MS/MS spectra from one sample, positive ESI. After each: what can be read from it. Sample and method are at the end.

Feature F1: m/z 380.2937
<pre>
212.1064 2 = C14H14NO+,
268.1689 14 = C18H22NO+,
324.2314 11 = C22H30NO+,
380.2938 100 = precursor
</pre>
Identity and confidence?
Ion C26H38NO+, likely [M+H]+ of C26H37NO; structure open. Retention 1626 s.
Chance of each structure for C26H37NO [M+H]+: 2-phenyl-N-(2,4,6-tritert-butylphenyl)acetamide, CC(C)(C)c1cc(C(C)(C)C)c(NC(=O)Cc2ccccc2)c(C(C)(C)C)c1: 22%; Cc1ccc(C(=O)Nc2c(C(C)(C)C)cc(C(C)(C)C)cc2C(C)(C)C)cc1 (in silico): 4%; not listed: 74%

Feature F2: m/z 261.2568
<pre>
93.0694 2 = C7H9+,
95.0851 4 = C7H11+,
97.1006 1 = C7H13+,
107.0852 4 = C8H11+,
109.1008 4 = C8H13+,
111.1163 1,
121.1009 10 = C9H13+,
123.1165 2 = C9H15+,
135.1166 16 = C10H15+,
137.1320 1 = C10H17+,
149.1322 14 = C11H17+,
151.1478 1 = C11H19+,
163.1478 8 = C12H19+,
165.1634 2 = C12H21+,
177.1635 6 = C13H21+,
179.1791 2 = C13H23+,
191.1790 4 = C14H23+,
193.1942 1,
205.1948 4 = C15H25+,
219.2105 2 = C16H27+,
233.2266 1,
261.2570 100 = precursor
</pre>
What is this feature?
Ion formula C19H33+; adduct and structure open. Retention 1642 s.

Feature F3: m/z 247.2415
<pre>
93.0694 2 = C7H9+,
95.0851 5 = C7H11+,
97.1007 1 = C7H13+,
107.0852 4 = C8H11+,
109.1009 4 = C8H13+,
121.1009 10 = C9H13+,
123.1166 2 = C9H15+,
124.0869 1,
135.1166 16 = C10H15+,
137.1325 1 = C10H17+,
149.1322 14 = C11H17+,
151.1477 2 = C11H19+,
163.1479 8 = C12H19+,
165.1635 2 = C12H21+,
177.1635 6 = C13H21+,
179.1783 1 = C13H23+,
191.1793 5 = C14H23+,
205.1953 2 = C15H25+,
206.9771 1,
219.2106 1,
247.2418 100 = precursor
</pre>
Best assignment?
Ion formula C18H31+; adduct and structure open. Retention 1651 s.

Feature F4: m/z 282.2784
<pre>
95.0851 8 = C7H11+,
97.0645 3 = C6H9O+,
97.1008 13 = C7H13+,
100.0753 6 = C5H10NO+,
107.0852 3 = C8H11+,
109.1009 7 = C8H13+,
111.0802 4 = C7H11O+,
111.1166 9 = C8H15+,
114.0911 10 = C6H12NO+,
121.1010 7 = C9H13+,
123.1166 5 = C9H15+,
125.0959 5 = C8H13O+,
125.1323 3 = C9H17+,
128.1068 9 = C7H14NO+,
135.1167 11 = C10H15+,
137.1322 3 = C10H17+,
139.1116 4 = C9H15O+,
142.1225 6 = C8H16NO+,
149.1323 11 = C11H17+,
151.1480 3 = C11H19+,
153.1274 3 = C10H17O+,
156.1380 4 = C9H18NO+,
163.1479 7,
165.1635 2 = C12H21+,
167.1429 3 = C11H19O+,
170.1537 4 = C10H20NO+,
177.1636 5,
181.1586 2 = C12H21O+,
184.1693 4 = C11H22NO+,
191.1794 4,
198.1852 4 = C12H24NO+,
212.2006 4 = C13H26NO+,
226.2165 3 = C14H28NO+,
247.2419 35 = C18H31+,
265.2522 32 = C18H33O+,
282.2789 100 = precursor
</pre>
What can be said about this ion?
FA 18:1 amide, C18H35NO, [M+H]+ (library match). Retention 1658 s.

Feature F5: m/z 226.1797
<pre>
93.0694 4 = C7H9+,
95.0851 10 = C7H11+,
97.0644 3 = C6H9O+,
97.1008 3 = C7H13+,
100.0751 3 = C5H10NO+,
107.0852 7 = C8H11+,
109.1009 4 = C8H13+,
111.0803 3 = C7H11O+,
111.1166 2 = C8H15+,
114.0910 4 = C6H12NO+,
117.0698 1,
121.1009 6 = C9H13+,
123.1165 2 = C9H15+,
124.1120 1,
125.0959 3 = C8H13O+,
128.1066 3 = C7H14NO+,
131.0853 3 = C10H11+,
135.1166 5 = C10H15+,
142.1223 2 = C8H16NO+,
147.1167 2 = C11H15+,
149.1322 7 = C11H17+,
153.1276 1,
156.1388 1,
163.1478 18 = C12H19+,
167.1537 3,
170.1537 1 = C10H20NO+,
173.1322 29 = C13H17+,
180.1745 11 = C12H22N+,
181.1584 5 = C12H21O+,
191.1428 13 = C13H19O+,
191.1791 14,
198.1850 6 = C12H24NO+,
208.1693 24 = C13H22NO+,
209.1533 25 = C13H21O2+,
209.1897 13,
226.1797 100 = precursor
</pre>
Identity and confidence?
Ion formula C13H24NO2+; adduct and structure open. Retention 1675 s.

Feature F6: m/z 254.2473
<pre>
93.0693 1,
95.0850 3 = C7H11+,
97.0643 1 = C6H9O+,
97.1008 5 = C7H13+,
100.0753 3 = C5H10NO+,
107.0852 1 = C8H11+,
109.1009 3 = C8H13+,
111.0801 2 = C7H11O+,
111.1165 3 = C8H15+,
114.0910 5 = C6H12NO+,
121.1009 3 = C9H13+,
123.1166 3 = C9H15+,
125.0957 2 = C8H13O+,
125.1321 1 = C9H17+,
127.1114 1,
128.1066 4 = C7H14NO+,
135.1166 6 = C10H15+,
137.1322 2 = C10H17+,
139.1115 2 = C9H15O+,
139.1476 1,
142.1224 3 = C8H16NO+,
149.1322 6,
153.1273 2 = C10H17O+,
156.1378 3 = C9H18NO+,
163.1478 4,
167.1427 2 = C11H19O+,
170.1537 3 = C10H20NO+,
177.1638 1 = C13H21+,
181.1583 1 = C12H21O+,
184.1692 2 = C11H22NO+,
198.1851 2 = C12H24NO+,
212.2014 1,
219.2104 24 = C16H27+,
236.2362 1,
237.2209 23 = C16H29O+,
254.2472 100 = precursor
</pre>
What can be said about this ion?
Ion C16H32NO+, likely [M+H]+ of C16H31NO; structure open. Retention 1693 s.

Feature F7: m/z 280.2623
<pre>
95.0851 6 = C7H11+,
97.1008 4 = C7H13+,
100.0753 2,
109.1009 7 = C8H13+,
111.1167 2,
114.0910 3 = C6H12NO+,
121.1010 4 = C9H13+,
123.1166 5 = C9H15+,
128.1067 4 = C7H14NO+,
133.1010 3 = C10H13+,
135.1167 5 = C10H15+,
137.1322 4 = C10H17+,
139.1114 2,
142.1225 4 = C8H16NO+,
147.1168 4 = C11H15+,
149.1323 5 = C11H17+,
151.1119 2,
151.1479 4 = C11H19+,
156.1381 3 = C9H18NO+,
161.1320 4,
163.1479 4 = C12H19+,
165.1638 6 = C12H21+,
167.1432 2,
170.1536 3 = C10H20NO+,
175.1481 3,
179.1430 2,
179.1792 5 = C13H23+,
184.1696 3 = C11H22NO+,
189.1636 3,
198.1851 3 = C12H24NO+,
219.2097 2,
221.2268 2,
245.2261 39 = C18H29+,
262.2612 5,
263.2367 65 = C18H31O+,
280.2633 100 = precursor
</pre>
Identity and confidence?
Ion formula C18H34NO+; adduct and structure open. Retention 1694 s.

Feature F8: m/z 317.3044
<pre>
93.0543 100 = C3H9O3+,
94.0850 23,
98.0157 27,
122.9490 26,
131.0146 23
</pre>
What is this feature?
Ion formula C19H41O3+; adduct and structure open. Retention 1709 s.

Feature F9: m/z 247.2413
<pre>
93.0693 3 = C7H9+,
95.0851 5 = C7H11+,
97.1006 1 = C7H13+,
107.0850 4 = C8H11+,
109.1007 4 = C8H13+,
121.1008 11 = C9H13+,
123.1164 2 = C9H15+,
124.0870 1,
135.1165 17 = C10H15+,
137.1323 1 = C10H17+,
138.9014 1,
149.1321 13 = C11H17+,
151.1479 2 = C11H19+,
158.9299 1,
163.1478 10 = C12H19+,
164.9197 1,
165.1628 2 = C12H21+,
177.1634 6 = C13H21+,
179.1795 1 = C13H23+,
191.1788 5 = C14H23+,
201.1625 1,
205.1944 2 = C15H25+,
206.9767 3,
247.2415 100 = precursor
</pre>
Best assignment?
Ion formula C18H31+; adduct and structure open. Retention 1738 s.

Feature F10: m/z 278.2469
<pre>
95.0853 3 = C7H11+,
96.1229 1,
109.1012 4 = C8H13+,
114.0803 2,
121.1008 2 = C9H13+,
123.1163 4 = C9H15+,
131.0844 2,
135.1165 2 = C10H15+,
137.1320 4 = C10H17+,
147.1165 2,
149.1327 4 = C11H17+,
151.1106 2,
151.1473 2,
156.1380 2,
159.1169 3,
163.1482 6 = C12H19+,
164.1034 1,
173.1326 4,
177.1631 8 = C13H21+,
182.1539 1,
187.1475 3,
194.1508 1,
201.0452 2,
201.1503 1,
219.2115 4,
243.2101 25 = C18H27+,
251.0061 2,
257.1570 1,
261.2208 55 = C18H29O+,
264.1628 1,
278.2471 100 = precursor
</pre>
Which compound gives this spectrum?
Ion formula C18H32NO+; adduct and structure open. Retention 1741 s.

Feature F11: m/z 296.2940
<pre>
95.0851 6 = C7H11+,
97.0644 2 = C6H9O+,
97.1007 10 = C7H13+,
100.0753 4 = C5H10NO+,
107.0853 2 = C8H11+,
109.1008 5 = C8H13+,
111.0801 3 = C7H11O+,
111.1165 7 = C8H15+,
114.0911 6 = C6H12NO+,
121.1009 5 = C9H13+,
123.1165 3 = C9H15+,
125.0958 3 = C8H13O+,
125.1321 2 = C9H17+,
128.1068 5 = C7H14NO+,
135.1166 6 = C10H15+,
139.1114 3 = C9H15O+,
142.1224 4 = C8H16NO+,
149.1324 5 = C11H17+,
153.1269 2 = C10H17O+,
156.1381 3 = C9H18NO+,
163.1478 4,
167.1431 2 = C11H19O+,
170.1536 3 = C10H20NO+,
177.1633 2,
181.1584 2 = C12H21O+,
184.1691 2 = C11H22NO+,
191.1793 2,
198.1848 2 = C12H24NO+,
205.1953 2,
212.2009 2 = C13H26NO+,
226.2162 2 = C14H28NO+,
240.2320 2 = C15H30NO+,
261.2571 19 = C19H33+,
279.2325 3,
279.2676 18 = C19H35O+,
296.2942 100 = precursor
</pre>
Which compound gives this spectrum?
Ion formula C19H38NO+; adduct and structure open. Retention 1743 s.

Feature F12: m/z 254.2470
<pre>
95.0852 3 = C7H11+,
97.0644 1 = C6H9O+,
97.1008 5 = C7H13+,
100.0754 3 = C5H10NO+,
107.0852 1 = C8H11+,
109.1010 3 = C8H13+,
111.0801 2 = C7H11O+,
111.1165 3 = C8H15+,
114.0911 5 = C6H12NO+,
121.1009 3 = C9H13+,
123.1165 3 = C9H15+,
125.0960 2 = C8H13O+,
125.1323 1,
127.1109 1,
128.1067 5 = C7H14NO+,
135.1166 5 = C10H15+,
137.1323 2 = C10H17+,
139.1114 2 = C9H15O+,
139.1478 1,
142.1225 3 = C8H16NO+,
149.1322 5,
151.1478 1,
153.1270 2 = C10H17O+,
156.1380 2 = C9H18NO+,
163.1478 4,
167.1425 1 = C11H19O+,
170.1538 2 = C10H20NO+,
177.1632 1,
181.1587 1,
184.1693 2 = C11H22NO+,
198.1852 2 = C12H24NO+,
212.2009 1,
219.2105 27 = C16H27+,
237.2211 24 = C16H29O+,
254.2474 100 = precursor
</pre>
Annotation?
Ion C16H32NO+, likely [M+H]+ of C16H31NO; structure open. Class: Fatty Acyls. Retention 1763 s.

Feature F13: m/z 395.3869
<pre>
95.0851 41 = C7H11+,
97.1007 52 = C7H13+,
107.0851 4,
109.1008 100 = C8H13+,
111.1165 62 = C8H15+,
121.1009 6 = C9H13+,
123.1165 69 = C9H15+,
125.0954 3,
125.1322 24 = C9H17+,
127.1114 16 = C8H15O+,
135.1166 8 = C10H15+,
137.1322 47 = C10H17+,
139.1481 6 = C10H19+,
149.1323 23 = C11H17+,
151.1478 64 = C11H19+,
153.1634 4 = C11H21+,
163.1479 8 = C12H19+,
165.1635 24 = C12H21+,
167.1427 4 = C11H19O+,
177.1634 9 = C13H21+,
179.1790 10 = C13H23+,
191.1790 25 = C14H23+,
193.1948 12 = C14H25+,
205.1949 5 = C15H25+,
207.2108 4,
219.2102 3,
221.2265 2,
233.2261 11,
235.2418 4 = C17H31+,
249.2588 2,
317.3180 2,
359.3666 3
</pre>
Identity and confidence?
Ion C26H51O2+, likely [M+H]+ of C26H50O2; structure open. Retention 1780 s.

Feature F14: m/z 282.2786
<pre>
95.0851 8 = C7H11+,
97.0644 3 = C6H9O+,
97.1008 13 = C7H13+,
100.0754 6 = C5H10NO+,
107.0853 3 = C8H11+,
109.1009 6 = C8H13+,
111.0801 4 = C7H11O+,
111.1166 9 = C8H15+,
114.0911 10 = C6H12NO+,
121.1009 7 = C9H13+,
123.1165 4 = C9H15+,
125.0959 5 = C8H13O+,
125.1323 3 = C9H17+,
128.1068 9 = C7H14NO+,
135.1167 12 = C10H15+,
137.1324 3 = C10H17+,
139.1115 4 = C9H15O+,
142.1225 7 = C8H16NO+,
149.1322 11 = C11H17+,
151.1479 3 = C11H19+,
153.1271 4 = C10H17O+,
156.1381 5 = C9H18NO+,
163.1479 8,
165.1636 2 = C12H21+,
167.1429 3 = C11H19O+,
170.1536 5 = C10H20NO+,
177.1635 5,
181.1584 2 = C12H21O+,
184.1693 4 = C11H22NO+,
191.1793 4,
198.1848 3 = C12H24NO+,
212.2007 3 = C13H26NO+,
226.2161 3 = C14H28NO+,
247.2418 35 = C18H31+,
265.2522 30 = C18H33O+,
282.2788 100 = precursor
</pre>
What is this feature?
[M+H]+ of FA 18:1 amide, C18H35NO; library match, given at the level the spectrum supports. Retention 1794 s.

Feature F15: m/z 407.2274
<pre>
90.0257 2,
94.0776 3,
95.0855 3,
97.1007 2,
106.9614 3,
107.0727 3,
108.9778 7 = C2H5OS2+,
109.1014 4,
111.1164 66 = C8H15+,
112.0541 2,
113.1338 2,
123.1168 5 = C9H15+,
130.8758 3,
136.9722 100 = C3H5O2S2+,
163.1525 3,
164.9671 20 = C4H5O3S2+,
182.9776 31 = C4H7O4S2+,
192.1634 2,
240.9425 3,
295.1016 3,
386.2510 2,
389.3216 3
</pre>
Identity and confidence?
Ion C20H39O4S2+, likely [M+H]+ of C20H38O4S2; structure open. Retention 1803 s.
Chance of each structure for C20H38O4S2 [M+H]+: CCCCC(CC)COC(=O)CSSCC(=O)OCC(CC)CCCC: 26%; CC(C)CCCCCOC(=O)CSSCC(=O)OCCCCCC(C)C: 12%; octyl 2-[(2-octoxy-2-oxoethyl)disulfanyl]acetate, CCCCCCCCOC(=O)CSSCC(=O)OCCCCCCCC: 6%; not listed: 56%

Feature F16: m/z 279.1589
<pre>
95.0851 21 = C7H11+,
109.1009 27 = C8H13+,
121.1007 23 = C9H13+,
135.1153 19,
149.0228 100 = C8H5O3+,
149.1320 17 = C11H17+,
262.2240 70
</pre>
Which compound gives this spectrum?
Ion C16H23O4+, likely [M+H]+ of C16H22O4; structure open. Retention 1806 s.
Chance of each structure for C16H22O4 [M+H]+: Dibutyl phthalate, CCCCOC(=O)c1ccccc1C(=O)OCCCC: 30%; Diisobutyl phthalate, CC(C)COC(=O)c1ccccc1C(=O)OCC(C)C: 11%; MEHP, CCCCC(CC)COC(=O)c1ccccc1C(=O)O: 5%; not listed: 54%

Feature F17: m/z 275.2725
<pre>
93.0694 7 = C7H9+,
95.0851 12 = C7H11+,
97.1007 3 = C7H13+,
107.0852 11 = C8H11+,
109.1008 10 = C8H13+,
111.1165 2 = C8H15+,
121.1009 25 = C9H13+,
123.1166 6 = C9H15+,
128.9533 4,
135.1166 37 = C10H15+,
137.1324 3 = C10H17+,
149.1322 26 = C11H17+,
151.1478 2 = C11H19+,
163.1478 17 = C12H19+,
165.1631 2 = C12H21+,
177.1635 10 = C13H21+,
179.1788 3 = C13H23+,
191.1791 7 = C14H23+,
193.1947 3 = C14H25+,
205.1948 6 = C15H25+,
207.2104 1,
219.2105 7 = C16H27+,
233.2259 3 = C17H29+,
275.2729 100 = precursor
</pre>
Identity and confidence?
Ion formula C20H35+; adduct and structure open. Retention 1816 s.

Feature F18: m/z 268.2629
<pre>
95.0849 2 = C7H11+,
97.0641 1 = C6H9O+,
97.1007 4 = C7H13+,
100.0754 2 = C5H10NO+,
107.0851 1 = C8H11+,
109.1007 3 = C8H13+,
111.0805 2 = C7H11O+,
111.1163 3 = C8H15+,
114.0910 4 = C6H12NO+,
121.1012 3 = C9H13+,
123.1164 2 = C9H15+,
125.0958 2 = C8H13O+,
125.1325 1 = C9H17+,
128.1066 3 = C7H14NO+,
128.9532 2,
135.1166 4 = C10H15+,
137.1321 1 = C10H17+,
139.1111 1 = C9H15O+,
142.1225 3 = C8H16NO+,
149.1322 4,
151.1477 1 = C11H19+,
153.1274 2 = C10H17O+,
156.1382 2 = C9H18NO+,
163.1474 3,
167.1426 1 = C11H19O+,
170.1538 2 = C10H20NO+,
177.1632 1,
184.1685 2 = C11H22NO+,
198.1850 2 = C12H24NO+,
212.2018 1,
227.9254 1,
233.2260 20 = C17H29+,
237.9189 1,
251.1985 1,
251.2365 18 = C17H31O+,
268.2629 100 = precursor
</pre>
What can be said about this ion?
Ion formula C17H34NO+; adduct and structure open. Retention 1826 s.

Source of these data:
Organism or sample type: Homo sapiens
Acquired on: LTQ Orbitrap Velos
Preparation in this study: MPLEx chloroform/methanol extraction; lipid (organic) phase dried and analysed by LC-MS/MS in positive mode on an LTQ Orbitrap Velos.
Material: Calu-3 2B4 cells
Treatment: MERS-CoV expressing RFP infection
Method: lipidomics, positive mode
Time: 24 hours
Title: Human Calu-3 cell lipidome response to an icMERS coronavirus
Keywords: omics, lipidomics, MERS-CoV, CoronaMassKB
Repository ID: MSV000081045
